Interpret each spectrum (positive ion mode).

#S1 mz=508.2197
90.9529 46
91.8896 139
97.1239 46
107.0493 46 C7H7O+
114.0853 42
121.0653 249 C8H9O+
121.9384 49
133.0652 771 C9H9O+
134.0685 92
147.0809 999 C10H11O+
148.0842 132
149.0599 343 C9H9O2+
159.0809 83 C11H11O+
177.0913 81 C11H13O2+
254.9154 50
279.1377 49 C19H19O2+
297.1483 231 C19H21O3+
298.1524 94
392.3497 47
459.5125 50
Annotation: C25H34NO10+; most likely C25H30O10 as [M+NH4]+. No structure assigned. Class: Diarylheptanoids. Eluted at 176 s.
Ranked candidates for C25H30O10 [M+NH4]+: 15% O=C(CCc1cccc(O)c1)CC(CCc1cccc(O)c1)OC1OC(C(=O)O)C(O)C(O)C1O (in silico); 85% none of these

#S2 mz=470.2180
58.0657 170 C3H8N+
84.0810 75 C5H10N+
191.0863 84 C15H11+
205.1020 51 C16H13+
216.0936 133 C17H12+•
231.1172 379 C18H15+
232.1205 61
276.1750 999 C20H22N+ (C6H10O7 lost)
277.1783 213
294.1857 303 C20H24NO+ (C6H8O6 lost)
295.1891 56
Annotation: C26H32NO7+; most likely C26H31NO7 as [M+H]+. No structure assigned. Class: Organooxygen compounds. Eluted at 166 s.
Ranked candidates for C26H31NO7 [M+H]+: 18% CN(C)CCC=C1c2ccccc2CC(OC2OC(C(=O)O)C(O)C(O)C2O)c2ccccc21 (in silico); 9% C[N+](C)(CCC=C1c2ccccc2CC(O)c2ccccc21)C1OC(C(=O)[O-])C(O)C(O)C1O; 73% none of these

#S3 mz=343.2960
77.9762 74
80.9482 129
85.0144 67
87.9391 64
89.9766 59
90.9767 166
99.9729 68
100.8678 71
109.0653 90 C7H9O+
118.0234 64
123.0809 123 C8H11O+
132.9856 65
149.0206 84
191.0556 85
240.2324 999 C15H30NO+ (C4H9NO2 lost)
241.2360 155
Annotation: Ion formula C19H39N2O3+; adduct and structure open. Eluted at 253 s.

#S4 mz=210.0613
76.0219 46
80.9481 868
81.0704 48
82.9451 920
86.0966 207
87.0442 42 C4H7O2+ (C2H5NO5 lost)
91.8904 44
124.9526 92
129.0186 999 C5H5O4+ (CH7NO3 lost)
130.0221 47
132.1022 148
139.0030 185
140.0834 42
140.0998 44
142.1765 42
142.9628 57
147.0291 321 C5H7O5+ (CH5NO2 lost)
150.1029 45
157.0135 383 C6H5O5+ (2 H2O + NH3 lost)
164.0710 52
175.0250 84 C6H7O6+ (H2O + NH3 lost)
195.0772 84
Annotation: Ion formula C6H12NO7+; adduct and structure open. Eluted at 21 s.
